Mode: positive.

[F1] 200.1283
strong (>30%): 72.081 [C4H10N+]
medium (5-30%): 200.128 [C10H18NO3+ (precursor)] 182.118 [C10H16NO2+] 172.133 [C9H18NO2+] 154.123 [C9H16NO+] 140.071 [C7H10NO2+] 111.044 [C6H7O2+] 100.076 [C5H10NO+]
weak (<5%): 182.082 168.139 168.066 158.081 154.086 150.055 138.055 136.076 128.951 128.071 126.055 122.060 115.039 [C5H7O3+] 114.092 112.076 112.039 101.061 98.060 90.092 86.061 83.050 82.066 75.100 74.097 73.065 69.071 57.071 55.055
Call: The ion is C10H18NO3+. Possibly formed in the source. (p = 1.00). tR 107 s.

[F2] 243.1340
strong (>30%): 86.061 [C4H8NO+]
medium (5-30%): 186.113 [C9H16NO3+] 178.086 [C10H12NO2+] 150.091 [C9H12NO+]
weak (<5%): 214.107 196.097 168.102 152.107 129.055 111.044 101.060 100.076 87.045 86.097 83.050
Call: The ion is C11H19N2O4+. (p = 0.99). tR 109 s.

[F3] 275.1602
strong (>30%): 86.061 [C4H8NO+]
medium (5-30%): 214.108 [C10H16NO4+] 196.097 [C10H14NO3+] 186.113 [C9H16NO3+] 178.086 [C10H12NO2+] 150.091 [C9H12NO+]
weak (<5%): 217.105 168.103 152.107 129.055 111.045 101.060 100.076 87.045
Call: The ion is C12H23N2O5+. Class: Carboxylic acids and derivatives. (p = 0.99). tR 109 s.

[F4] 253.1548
strong (>30%): 253.155 [C13H21N2O3+ (precursor)] 235.144 166.050 [C8H8NO3+] 108.081 [C7H10N+] 103.039 [C4H7O3+] 98.097 [C6H12N+] 97.065 [C6H9O+] 89.060 87.045 [C4H7O2+]
medium (5-30%): 236.129 [C13H18NO3+] 236.092 235.110 221.130 [C12H17N2O2+] 208.097 [C11H14NO3+] 207.116 207.065 164.071 [C9H10NO2+] 163.076 [C10H11O2+] 161.059 [C10H9O2+] 154.050 [C7H8NO3+] 152.071 [C8H10NO2+] 147.081 [C10H11O+] 138.055 [C7H8NO2+] 137.060 [C8H9O2+] 135.080 [C9H11O+] 133.086 131.071 [C6H11O3+] 126.092 [C7H12NO+] 121.086 [C5H13O3+] 109.065 [C7H9O+] 103.076 [C5H11O2+] 100.112 [C6H14N+] 96.081 [C6H10N+] 93.071 [C7H9+] 81.071 [C6H9+] 59.050 [C3H7O+]
Call: Best ion formula, uncertain: C13H21N2O3+. (p = 0.72). tR 110 s.

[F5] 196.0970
strong (>30%): 178.086 [C10H12NO2+] 150.091 [C9H12NO+] 86.061 [C4H8NO+]
medium (5-30%): 196.097 [C10H14NO3+ (precursor)] 168.102 [C9H14NO2+] 152.107 [C9H14NO+] 111.045 [C6H7O2+] 83.050 [C5H7O+]
weak (<5%): 178.122 178.050 172.992 168.138 164.070 154.086 153.997 152.070 150.120 150.054 136.076 126.091 122.096 [C8H12N+] 122.060 108.081 107.086 105.070 84.045 82.066 79.055 69.034 67.055 55.055
Call: The ion is C10H14NO3+. (p = 1.00). tR 110 s.

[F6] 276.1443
strong (>30%): 112.076 [C6H10NO+]
medium (5-30%): 240.123 230.138 222.116 212.128 194.117 [C11H16NO2+] 184.097 [C9H14NO3+] 130.086 [C6H12NO2+] 111.044 [C6H7O2+] 98.060 [C5H8NO+] 71.050 [C4H7O+] 70.066 [C4H8N+]
weak (<5%): 258.135 [C12H20NO5+] 230.115 230.084 216.123 204.100 202.086 198.112 176.143 176.107 152.070 148.097 140.070 131.071 129.055 128.070 125.060 113.060 101.060 [C5H9O2+] 100.076 95.049 94.066 83.049 67.055 55.055
Call: C12H22NO6+; most likely C12H21NO6 as [M+H]+. No structure assigned. (p = 0.90). tR 115 s.

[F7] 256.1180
strong (>30%): 128.071 [C6H10NO2+] 111.044 [C6H7O2+]
medium (5-30%): 238.107 [C12H16NO4+] 210.113 [C11H16NO3+] 100.076 [C5H10NO+] 83.050 [C5H7O+]
weak (<5%): 256.117 [C12H18NO5+ (precursor)] 250.910 238.071 228.121 210.077 182.117 182.081 178.087 164.107 158.081 156.101 147.066 146.081 138.091 129.055 [C6H9O3+] 126.090 124.076 112.112 112.076 111.081 110.060 [C6H8NO+] 107.965 101.060 [C5H9O2+] 98.096 82.065 79.055 67.055 55.055 55.019
Call: The ion is C12H18NO5+. (p = 1.00). tR 124 s.

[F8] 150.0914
strong (>30%): 150.091 [C9H12NO+ (precursor)]
medium (5-30%): 139.982 132.102 122.097 [C8H12N+] 122.060 [C7H8NO+] 116.967 107.086 [C8H11+] 90.904 82.066 [C5H8N+] 79.055 [C6H7+] 69.034 [C4H5O+]
weak (<5%): 131.929 122.032 122.019 114.092 108.081 [C7H10N+] 105.070 [C8H9+] 98.956 94.066 [C6H8N+] 88.076 87.033 80.946 80.049 [C5H6N+] 78.880 70.066 [C4H8N+]
Call: The ion is C9H12NO+. (p = 0.99). tR 126 s.

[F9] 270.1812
strong (>30%): 128.071 [C6H10NO2+] 114.092 [C6H12NO+]
medium (5-30%): 241.155 [C12H21N2O3+] 224.128 [C12H18NO3+] 206.117 [C12H16NO2+] 111.044 [C6H7O2+] 100.076 [C5H10NO+] 96.081 [C6H10N+]
weak (<5%): 213.160 180.139 178.122 143.118 126.091 97.065 82.066 72.081 71.086 69.070
Call: The ion is C13H24N3O3+. This ion alone may not settle the call. (p = 0.95). tR 127 s.

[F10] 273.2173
strong (>30%): 273.217 [C14H29N2O3+ (precursor)] 114.128 [C7H16N+]
medium (5-30%): 131.154 [C7H19N2+] 111.044 [C6H7O2+] 100.112 [C6H14N+]
weak (<5%): 241.191 227.107 223.182 210.149 199.112 199.076 182.154 143.070 129.055 115.076 114.092 112.112 97.065 83.086 83.049 55.055
Call: C14H29N2O3+; most likely C14H28N2O3 as [M+H]+. No structure assigned. Class: Fatty Acyls. (p = 0.98). tR 130 s.
Ranked candidates for C14H28N2O3 [M+H]+: CNCCCCCCNC(=O)CCCCCC(=O)O (in silico) 0.14; other 0.86

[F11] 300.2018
strong (>30%): 227.175 133.086 [C6H13O3+] 100.112 89.060 [C4H9O2+]
medium (5-30%): 283.175 [C12H27O7+] 209.165 177.112 74.097
weak (<5%): 282.098 264.086 239.149 221.960 221.938 195.123 192.102 130.087 126.091 124.076 114.091 107.070 87.045 55.055
Call: The ion is C12H30NO7+. (p = 1.00). tR 130 s.

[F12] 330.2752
strong (>30%): 239.176 112.112 [C7H14N+] 74.097 [C4H12N+]
medium (5-30%): 163.075 [C10H11O2+] 100.112 [C6H14N+] 58.066 [C3H8N+] 57.071 [C4H9+]
weak (<5%): 312.188 303.320 261.953 256.065 240.123 234.077 227.174 221.165 180.102 [C10H14NO2+] 137.059 133.102 [C10H13+] 128.071 [C6H10NO2+] 112.076 [C6H10NO+] 110.096 [C7H12N+] 107.086 [C8H11+] 93.070 89.859
Call: The ion is C17H36N3O3+. This ion alone may not settle the call. (p = 0.91). tR 145 s.

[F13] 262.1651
strong (>30%): 244.154 [C12H22NO4+] 212.128 [C11H18NO3+] 143.070 [C7H11O3+] 128.071 [C6H10NO2+] 115.076 [C6H11O2+] 111.044 [C6H7O2+] 102.092 [C5H12NO+] 85.065 [C5H9O+] 84.081 [C5H10N+] 67.055 [C5H7+]
medium (5-30%): 234.040 230.138 226.143 194.118 [C11H16NO2+] 184.133 [C10H18NO2+] 182.118 [C10H16NO2+] 166.123 [C10H16NO+] 161.081 [C7H13O4+] 140.071 [C7H10NO2+] 129.055 [C6H9O3+] 120.102 [C5H14NO2+] 112.076 [C6H10NO+] 110.060 [C6H8NO+] 100.076 [C5H10NO+] 97.065 [C6H9O+] 86.097 [C5H12N+] 83.050 [C5H7O+] 73.065 [C4H9O+] 69.070 [C5H9+] 55.055 [C4H7+]
weak (<5%): 216.175 202.143 [C10H20NO3+] 188.108 172.097 [C8H14NO3+] 101.060 57.071 [C4H9+]
Call: C12H24NO5+; most likely C12H23NO5 as [M+H]+. No structure assigned. (p = 0.92). tR 146 s.

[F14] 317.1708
strong (>30%): 182.081 [C9H12NO3+] 86.061 [C4H8NO+]
medium (5-30%): 214.144 [C11H20NO3+] 214.108 [C10H16NO4+] 196.133 [C11H18NO2+] 186.149 [C10H20NO2+] 186.113 [C9H16NO3+] 178.086 168.139 [C10H18NO+] 150.092 [C9H12NO+] 128.071 [C6H10NO2+] 111.044 [C6H7O2+] 110.060 [C6H8NO+] 87.045 [C4H7O2+] 86.097 [C5H12N+] 69.071 [C5H9+]
weak (<5%): 299.198 271.100 200.092 196.098 168.103 164.071 152.107 140.071 138.092 136.076 129.055 112.076 104.107 104.071 [C4H10NO2+] 101.060 100.076 87.081 83.050 72.045 55.019
Call: C14H25N2O6+; most likely C14H24N2O6 as [M+H]+. No structure assigned. Class: Carboxylic acids and derivatives. (p = 0.98). tR 147 s.
Ranked candidates for C14H24N2O6 [M+H]+: 4-{5-[(3-carboxypropyl)carbamoyl]pentanamido}butanoic acid, O=C(O)CCCNC(=O)CCCCC(=O)NCCCC(=O)O 0.44; other 0.56

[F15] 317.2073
strong (>30%): 214.144 [C11H20NO3+] 86.097 [C5H12N+] 86.061 [C4H8NO+]
medium (5-30%): 317.206 [C15H29N2O5+ (precursor)] 214.109 196.133 [C11H18NO2+] 186.149 [C10H20NO2+] 178.086 168.138 [C10H18NO+] 158.118 [C8H16NO2+] 150.091 [C9H12NO+] 140.071 [C7H10NO2+] 128.071 [C6H10NO2+] 112.112 [C7H14N+] 111.045 [C6H7O2+] 104.108 [C5H14NO+] 100.076 [C5H10NO+] 87.081 [C5H11O+] 69.071 [C5H9+]
weak (<5%): 299.197 271.202 [C14H27N2O3+] 271.100 257.185 196.100 186.113 [C9H16NO3+] 182.081 168.103 152.107 129.055 112.076 110.061 104.071 101.060 87.045 [C4H7O2+] 83.050 74.097
Call: C15H29N2O5+; most likely C15H28N2O5 as [M+H]+. No structure assigned. (p = 0.95). tR 149 s.

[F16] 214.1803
strong (>30%): 214.180 [C12H24NO2+ (precursor)] 69.071 [C5H9+]
medium (5-30%): 158.027 146.118 [C7H16NO2+] 141.001 129.091 [C7H13O2+] 114.092 [C6H12NO+] 105.045 97.065 [C6H9O+] 95.050 [C6H7O+]
weak (<5%): 196.133 186.149 186.112 168.138 154.087 143.070 140.070 128.070 126.092 115.075 112.076 111.044 110.061 100.076 98.097 96.081 [C6H10N+] 87.081 [C5H11O+] 86.097 [C5H12N+] 81.034 79.055 [C6H7+] 77.039 [C6H5+] 72.081 [C4H10N+] 68.050 57.071 [C4H9+] 55.018 53.039 [C4H5+]
Call: C12H24NO2+; most likely C12H23NO2 as [M+H]+. No structure assigned. (p = 0.99). tR 152 s.

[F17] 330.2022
strong (>30%): 142.123 [C8H16NO+] 100.112 [C6H14N+]
medium (5-30%): 330.207 [C15H28N3O5+ (precursor)] 269.186 [C14H25N2O3+] 228.159 210.149 [C12H20NO2+] 186.113 [C9H16NO3+] 182.154 [C11H20NO+] 168.102 [C9H14NO2+] 159.149 [C8H19N2O+] 128.071 [C6H10NO2+] 126.091 [C7H12NO+] 116.035 [C4H6NO3+] 111.044 [C6H7O2+] 100.076 [C5H10NO+] 83.086 [C6H11+] 74.097 [C4H12N+] 72.045 [C3H6NO+] 60.045 [C2H6NO+] 55.055 [C4H7+]
weak (<5%): 313.174 312.230 295.164 253.154 244.201 241.191 227.175 209.165 203.139 168.139 140.070 104.035 98.097 84.081 70.066 57.071
Call: The ion is C15H28N3O5+. (p = 1.00). tR 153 s.

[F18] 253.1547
strong (>30%): 126.092 [C7H12NO+] 114.092 [C6H12NO+] 96.081 [C6H10N+]
medium (5-30%): 253.156 [C13H21N2O3+ (precursor)] 236.128 [C13H18NO3+] 140.071 [C7H10NO2+] 139.087 [C7H11N2O+] 128.071 [C6H10NO2+] 123.044 [C7H7O2+] 100.076 [C5H10NO+] 97.065 [C6H9O+] 95.050 [C6H7O+] 72.081 [C4H10N+] 71.086 [C5H11+] 69.070 [C5H9+]
weak (<5%): 235.144 224.129 218.118 207.150 206.117 178.123 161.096 147.081 122.060 119.086 112.076 111.044 [C6H7O2+] 109.065 108.081 105.070 98.097 83.050 81.071 79.055 67.055 55.055
Call: The ion is C13H21N2O3+. (p = 0.99). tR 160 s.

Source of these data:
Source given for the study: environmental samples
Instrument: Q Exactive HF
Preparation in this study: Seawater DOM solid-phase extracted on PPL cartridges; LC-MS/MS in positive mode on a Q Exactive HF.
Sample: setting: incubation experiment E2; extract: PPL solid-phase extraction; method: LC-MS/MS positive mode, Q Exactive HF; material: seawater dissolved organic matter
Title: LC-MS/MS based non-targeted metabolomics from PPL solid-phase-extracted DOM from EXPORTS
Tags: DOM, LC-MS/MS
Accession: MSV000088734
